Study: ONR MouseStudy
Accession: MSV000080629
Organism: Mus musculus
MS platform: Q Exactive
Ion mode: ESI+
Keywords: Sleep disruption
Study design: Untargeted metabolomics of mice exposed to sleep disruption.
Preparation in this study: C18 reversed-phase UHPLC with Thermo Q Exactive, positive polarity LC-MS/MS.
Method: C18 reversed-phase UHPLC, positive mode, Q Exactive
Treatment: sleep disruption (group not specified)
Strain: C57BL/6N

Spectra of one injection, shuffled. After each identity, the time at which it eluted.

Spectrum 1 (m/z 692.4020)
69.0340 14 C4H5O+
70.0655 41
72.0811 13
84.0809 14
86.0965 21
87.0441 28 C4H7O2+
89.0598 82 C4H9O2+
99.0441 26 C5H7O2+
111.0441 13 C6H7O2+
116.0707 22
133.0861 49
155.0701 11 C8H11O3+
164.0704 11 C9H10NO2+
177.1125 12 C8H17O4+
213.1235 26
329.1470 100 C15H23NO7+•
330.1508 21
385.2204 36
ID: Ion formula C30H62NO16+; adduct and structure open. It comes off at 153 s.

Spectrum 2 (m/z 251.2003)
67.0546 60 C5H7+
69.0702 26 C5H9+
79.0543 19 C6H7+
81.0700 89 C6H9+
93.0699 29 C7H9+
95.0856 100 C7H11+
104.1070 37
107.0857 27 C8H11+
109.1012 87 C8H13+
119.0858 17 C9H11+
121.1012 35
123.1168 36 C9H15+
133.1010 20
135.1168 26 C10H15+
159.1167 19
215.1795 23 C16H23+
233.1896 34 C16H25O+
251.2012 91 C16H27O2+ precursor
ID: Ion formula C16H27O2+; adduct and structure open. It comes off at 243 s.

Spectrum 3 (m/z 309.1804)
70.0655 62 C4H8N+
72.0811 28 C4H10N+
84.0810 79 C5H10N+
86.0966 39 C5H12N+
107.0493 25 C7H7O+
110.0714 17
116.0707 70 C5H10NO2+
120.0809 21 C8H10N+
126.0916 20 C7H12NO+
130.0863 20 C6H12NO2+
162.0550 17 C9H8NO2+
184.1099 20
206.1178 100 C12H16NO2+
264.0181 26
264.0862 17
282.0282 44
292.1540 43 C16H22NO4+
309.1813 72 C16H25N2O4+ precursor
ID: Ion formula C16H25N2O4+; adduct and structure open. It comes off at 92 s.

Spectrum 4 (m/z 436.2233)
70.0655 26 C4H8N+
72.0811 23 C4H10N+
84.0809 29 C5H10N+
86.0966 27 C5H12N+
110.0714 8 C5H8N3+
116.0707 23 C5H10NO2+
120.0807 10 C8H10N+
130.0867 10 C6H12NO2+
180.1020 11 C10H14NO2+
265.0852 13 C17H13O3+
290.0801 9 C18H12NO3+
291.0631 20 C16H9N3O3+•
348.1230 59 C21H18NO4+
349.1273 15
392.2820 12
419.1963 36 C25H27N2O4+
420.1996 11
436.2229 100 C25H30N3O4+ precursor
ID: Ion C25H30N3O4+, likely [M+H]+ of C25H29N3O4; structure open. It comes off at 149 s.
Ranked candidates for C25H29N3O4 [M+H]+: Cadabicine, O=C1C=Cc2ccc(O)c(c2)Oc2ccc(cc2)C=CC(=O)NCCCNCCCCN1, p=0.22 | O=C1C=Cc2ccc(cc2)Oc2cc(ccc2O)C=CC(=O)NCCCNCCCCN1 (in silico), p=0.06 | something else, p=0.72

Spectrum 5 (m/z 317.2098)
81.0700 18 C6H9+
105.0698 20 C8H9+
107.0491 31 C7H7O+
107.0855 24 C8H11+
109.1011 22 C8H13+
121.1011 23
123.1168 30 C9H15+
133.0648 43 C9H9O+
147.1168 18 C11H15+
163.1116 19 C11H15O+
209.1170 35 C12H17O3+
229.1345 29
253.1946 28 C19H25+
256.1367 18
257.1281 21
271.2049 32 C19H27O+
299.1995 29 C20H27O2+
317.2108 100 C20H29O3+ precursor
ID: Ion formula C20H29O3+; adduct and structure open. It comes off at 217 s.

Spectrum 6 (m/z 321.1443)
70.0654 66 C4H8N+
72.0811 26 C4H10N+
84.0809 80 C5H10N+
86.0966 53 C5H12N+
102.0550 29 C4H8NO2+
110.0714 19
114.0664 12
116.0707 52 C5H10NO2+
120.0808 37 C8H10N+
130.0865 19 C6H12NO2+
136.0756 11 C8H10NO+
138.0915 34 C8H12NO+
168.0656 24 C8H10NO3+
181.0973 100 C9H13N2O2+
185.0922 29 C8H13N2O3+
235.1076 15 C12H15N2O3+
303.1337 16 C16H19N2O4+
321.1440 78 C16H21N2O5+ precursor
ID: Ion C16H21N2O5+, likely [M+H]+ of C16H20N2O5; structure open. It comes off at 106 s.

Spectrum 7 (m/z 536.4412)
70.0654 31 C4H8N+
72.0811 64 C4H10N+
84.0810 27 C5H10N+
86.0966 28 C5H12N+
110.0713 13 C5H8N3+
116.0705 17 C5H10NO2+
120.0806 11 C8H10N+
130.0864 9 C6H12NO2+
137.0596 8 C8H9O2+
156.0768 9 C6H10N3O2+
180.1015 13 C10H14NO2+
184.0731 7 C9H12O4+•
448.3418 46 C27H46NO4+
449.3448 16
465.3698 7 C27H49N2O4+
519.4158 23 C31H55N2O4+
520.4186 8
536.4415 100 C31H58N3O4+ precursor
ID: Best ion formula, uncertain: C31H58N3O4+. It comes off at 163 s.

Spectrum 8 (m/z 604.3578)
69.0339 12 C4H5O+
70.0655 26
72.0811 12
83.0493 8 C5H7O+
84.0809 17
86.0965 24
87.0442 36 C4H7O2+
89.0598 100 C4H9O2+
99.0441 36 C5H7O2+
110.0713 7
111.0441 19 C6H7O2+
116.0706 18
120.0810 7
125.0598 8 C7H9O2+
133.0859 57
155.0704 18 C8H11O3+
173.0806 6 C8H13O4+
177.1123 12 C8H17O4+
ID: Ion formula C26H54NO14+; adduct and structure open. It comes off at 144 s.

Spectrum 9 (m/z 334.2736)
58.0656 17 C3H8N+
81.0700 6 C6H9+
91.0543 48 C7H7+
93.0699 5 C7H9+
95.0855 7 C7H11+
107.0854 5 C8H11+
109.1012 5 C8H13+
119.0855 14 C9H11+
121.1012 6
133.1011 4
137.0596 6 C8H9O2+
159.1169 3 C12H15+
242.2115 24 C14H28NO2+
243.2142 4
269.1894 4
287.2002 4
315.1948 4
334.2737 100 C21H36NO2+ precursor
ID: Ion C21H36NO2+, likely [M]+ of C21H36NO2; structure open. It comes off at 229 s.
Ranked candidates for C21H36NO2 [M]+: C[N+](C)(CCCCCCCCCCCC(=O)O)Cc1ccccc1 (in silico), p=0.22 | something else, p=0.78

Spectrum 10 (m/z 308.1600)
70.0655 56 C4H8N+
72.0811 26 C4H10N+
84.0445 23 C4H6NO+
84.0810 100 C5H10N+
86.0966 40 C5H12N+
114.0551 42 C5H8NO2+
116.0706 35 C5H10NO2+
120.0810 15 C8H10N+
130.0865 19 C6H12NO2+
134.0599 17 C8H8NO+
142.0500 96 C6H8NO3+
170.0449 14 C7H8NO4+
182.1179 12 C10H16NO2+
217.0469 18
221.0441 11
262.1546 17 C14H20N3O2+
291.1332 11 C15H19N2O4+
308.1582 26 C15H22N3O4+ precursor
ID: Ion formula C15H22N3O4+; adduct and structure open. It comes off at 106 s.

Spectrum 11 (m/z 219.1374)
61.0111 7
83.0856 7 C6H11+
84.0809 7
97.1012 21 C7H13+
107.0492 10 C7H7O+
125.0961 32 C8H13O+
143.1067 10 C8H15O2+
163.0753 10 C10H11O2+
164.0833 11 C10H12O2+•
173.1486 44
177.0910 65 C11H13O2+
178.0463 32
178.0945 9
187.0515 31
187.1461 17
191.1069 7 C12H15O2+
203.1100 32
219.1381 100 C14H19O2+ precursor
ID: Ion formula C14H19O2+; adduct and structure open. It comes off at 162 s.

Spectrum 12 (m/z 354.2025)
70.0655 30 C4H8N+
72.0811 11 C4H10N+
84.0809 26 C5H10N+
86.0965 19 C5H12N+
88.0758 18 C4H10NO+
110.0713 9 C5H8N3+
114.0663 6 C4H8N3O+
116.0706 19 C5H10NO2+
130.0866 8 C6H12NO2+
140.0343 8 C6H6NO3+
168.0421 14 C8H8O4+•
186.0526 14 C8H10O5+•
213.1231 7 C10H17N2O3+
272.1743 6 C16H22N3O+
290.1854 6 C16H24N3O2+
308.1962 57 C16H26N3O3+
309.2015 11
354.2030 100 C17H28N3O5+ precursor
ID: Formula only (level 4): C17H27N3O5, [M+H]+. It comes off at 112 s.

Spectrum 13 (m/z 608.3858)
70.0655 10
72.0811 6
84.0809 6
86.0965 11
87.0442 14 C4H7O2+
89.0598 100 C4H9O2+
90.0630 4
116.0707 7
120.0807 5
131.0703 4 C6H11O3+
133.0860 61
136.0758 3
148.0757 3
164.0708 3
177.1122 18 C8H17O4+
311.1390 4
447.3468 3
452.2184 4
ID: Ion formula C26H58NO14+; adduct and structure open. It comes off at 150 s.

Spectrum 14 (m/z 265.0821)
70.0655 6 C4H8N+
72.0811 40
84.0809 7
86.0966 4
116.0706 4
120.0809 7 C8H10N+
122.0713 5
166.0865 6 C9H12NO2+
177.0661 22 C9H9N2O2+
203.0453 3
219.0769 11 C11H11N2O3+
220.0973 5
221.0560 56 C10H9N2O4+
222.0593 7
247.0714 100 C12H11N2O4+
248.0741 15
248.1275 4
265.0819 84 C12H13N2O5+ precursor
ID: Ion C12H13N2O5+, likely [M+H]+ of C12H12N2O5; structure open. It comes off at 99 s.
Ranked candidates for C12H12N2O5 [M+H]+: temodox, Cc1c(C(=O)OCCO)[n+]([O-])c2ccccc2[n+]1[O-], p=0.34 | CC(O)n1cc(C(=O)O)c(=O)c2ccc(CO)nc21 (in silico), p=0.03 | something else, p=0.63

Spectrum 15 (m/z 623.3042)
138.0913 24 C8H12NO+
180.1010 18
287.1379 21 C16H19N2O3+
289.1540 21 C16H21N2O3+
299.1382 85 C17H19N2O3+
300.1403 18
301.1541 100 C17H21N2O3+
302.1579 26
305.1486 34 C16H21N2O4+
414.1775 33 C22H26N2O6+•
464.2178 19 C26H30N3O5+
468.2123 90 C25H30N3O6+
469.2145 22
498.2242 31 C26H32N3O7+
499.2263 23
587.2876 19 C33H39N4O6+
605.2969 29 C33H41N4O7+
623.3003 26 C33H43N4O8+ precursor
ID: Ion C33H43N4O8+, likely [M+H]+ of C33H42N4O8; structure open. It comes off at 241 s.

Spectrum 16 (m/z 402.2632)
70.0655 9 C4H8N+
72.0810 4 C4H10N+
81.0701 3 C6H9+
84.0809 8 C5H10N+
86.0966 11 C5H12N+
93.0699 3 C7H9+
103.0389 5 C4H7O3+
107.0854 3 C8H11+
109.0650 3 C7H9O+
116.0706 11 C5H10NO2+
130.0500 5 C5H8NO3+
130.0863 4 C6H12NO2+
159.0912 3
260.0915 17 C14H14NO4+
261.0952 3
340.2636 4 C23H34NO+
384.2544 9 C24H34NO3+
402.2623 100 C24H36NO4+ precursor
ID: Ion C24H36NO4+, likely [M+H]+ of C24H35NO4; structure open. It comes off at 157 s.

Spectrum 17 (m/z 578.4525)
100.0757 20 C5H10NO+
112.0757 8 C6H10NO+
114.0914 8 C6H12NO+
171.1491 3 C9H19N2O+
188.1758 3 C9H22N3O+
319.2429 2
337.2519 2
394.3108 6
412.3209 8
413.3244 3
430.3321 6 C27H44NO3+
448.3427 6 C27H46NO4+
524.4214 3 C33H54N3O2+
542.4314 9 C33H56N3O3+
543.4318 3
560.4426 11 C33H58N3O4+
561.4449 5
578.4528 100 C33H60N3O5+ precursor
ID: Ion C33H60N3O5+, likely [M+H]+ of C33H59N3O5; structure open. Class: Steroids and steroid derivatives. It comes off at 208 s.
Ranked candidates for C33H59N3O5 [M+H]+: CC(=O)NCCCCNCCCNC(=O)CCC(C)C1CCC2C3C(O)C(O)C4CC(O)CCC4(C)C3CCC12C, p=0.12 | N-acetyl-spermidine-CA, CC(=O)NCCCCNCCCNC(=O)CCC(C)C1CCC2C3C(O)CC4CC(O)CCC4(C)C3CC(O)C12C, p=0.09 | CC(=O)NCCCNCCCCNC(=O)CCC(C)C1CCC2C3C(O)CC4CC(O)CCC4(C)C3CC(O)C12C (in silico), p=0.03 | something else, p=0.76

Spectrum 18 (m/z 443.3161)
81.0701 86 C6H9+
93.0699 55 C7H9+
95.0855 97 C7H11+
105.0699 54 C8H9+
107.0855 100 C8H11+
109.1011 64 C8H13+
119.0855 69 C9H11+
121.1012 78
133.1011 52
145.1012 57
147.1167 70 C11H15+
159.1170 68 C12H15+
161.1325 88 C12H17+
173.1324 78 C13H17+
180.1016 81
187.1482 65 C14H19+
219.1744 86 C15H23O+
425.3047 100 C28H41O3+
ID: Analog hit: terpestacin | CC1=CCC2(C)C(=O)C(O)=C(C(C)CO)C2CC=C(C)C(O)CCC(C)=CCC1 | [M+H-H2O]+ | delta +58.0419 | +C3H6O. Ion formula C28H43O4+. The link is tentative. It comes off at 235 s.

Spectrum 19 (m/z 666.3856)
119.0855 17 C9H11+
135.1166 22 C10H15+
149.0962 94 C10H13O+
159.1169 16 C12H15+
161.1328 16 C12H17+
173.1327 31 C13H17+
175.1482 22 C13H19+
185.1325 23 C14H17+
187.1483 32 C14H19+
191.1433 21 C13H19O+
199.1478 18 C15H19+
217.1588 25 C15H21O+
233.1535 22 C15H21O2+
409.3102 46 C28H41O2+
427.3207 52 C28H43O3+
455.3152 26 C29H43O4+
473.3259 100 C29H45O5+
474.3293 35
ID: Ion C35H56NO11+, likely [M+NH4]+ of C35H52O11; structure open. It comes off at 212 s.

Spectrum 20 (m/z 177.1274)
58.0656 44
79.0544 7 C6H7+
81.0700 8 C6H9+
91.0543 38 C7H7+
93.0699 11 C7H9+
105.0699 6 C8H9+
107.0854 12 C8H11+
117.0698 7 C9H9+
119.0491 100 C8H7O+
121.1012 7
123.0384 12
131.0855 14 C10H11+
133.1012 65
134.1046 8
135.1167 42 C10H15+
149.1325 12 C11H17+
159.1169 16 C12H15+
177.1273 36 C12H17O+ precursor
ID: Ion formula C12H17O+; adduct and structure open. It comes off at 133 s.

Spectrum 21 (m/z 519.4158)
81.0700 7 C6H9+
93.0700 6 C7H9+
95.0856 8 C7H11+
105.0699 7 C8H9+
107.0856 8 C8H11+
119.0855 9 C9H11+
121.1012 10
133.1010 9
145.1011 8
147.1168 9 C11H15+
159.1169 10 C12H15+
173.1324 9 C13H17+
175.1483 10 C13H19+
187.1480 7 C14H19+
199.1484 6 C15H19+
448.3432 6 C27H46NO4+
501.4048 6 C31H53N2O3+
519.4155 100 C31H55N2O4+ precursor
ID: Ion C31H55N2O4+, likely [M+H]+ of C31H54N2O4; structure open. It comes off at 216 s.

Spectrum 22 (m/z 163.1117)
56.9653 10
67.0546 9 C5H7+
69.0702 9 C5H9+
79.0544 25 C6H7+
81.0701 12 C6H9+
91.0542 9 C7H7+
93.0699 29 C7H9+
107.0855 24 C8H11+
119.0855 43 C9H11+
121.0409 21
121.1011 26
130.0463 24
135.1167 45 C10H15+
139.9821 15
142.0463 24
145.1011 21
151.0516 15
163.1118 100 C11H15O+ precursor
ID: Ion formula C11H15O+; adduct and structure open. It comes off at 130 s.

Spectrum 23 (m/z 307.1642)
81.0701 2
84.0809 3
124.0756 4
126.0913 5 C7H12NO+
136.0757 11 C8H10NO+
138.0913 33 C8H12NO+
139.0947 3
152.0706 17 C8H10NO2+
164.0706 100 C9H10NO2+
165.0741 10
170.0813 6 C8H12NO3+
182.0811 25 C9H12NO3+
183.0844 2
289.1535 3
307.1615 7
ID: Ion formula C16H23N2O4+; adduct and structure open. It comes off at 148 s.

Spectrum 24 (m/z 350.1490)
81.0700 21 C6H9+
91.0542 28 C7H7+
95.0855 21 C7H11+
120.0808 40 C8H10N+
121.1011 21
130.0651 33 C9H8N+
146.0600 21 C9H8NO+
157.0761 39 C10H9N2+
175.0867 31 C10H11N2O+
189.1022 27 C11H13N2O+
205.0973 30 C11H13N2O2+
217.0975 18 C12H13N2O2+
226.0533 19
277.2160 19
304.1437 30 C19H18N3O+
332.1390 100 C20H18N3O2+
333.1400 24
350.1501 32 C20H20N3O3+ precursor
ID: Ion C20H20N3O3+, likely [M+H]+ of C20H19N3O3; structure open. It comes off at 186 s.
Ranked candidates for C20H19N3O3 [M+H]+: O=C1NC(Cc2ccccc2)C(=O)N2C1CC1(O)c3ccccc3NC21, p=0.50 | O=C1NC(Cc2cn(O)c3ccccc23)C(=O)NC1Cc1ccccc1, p=0.06 | something else, p=0.44
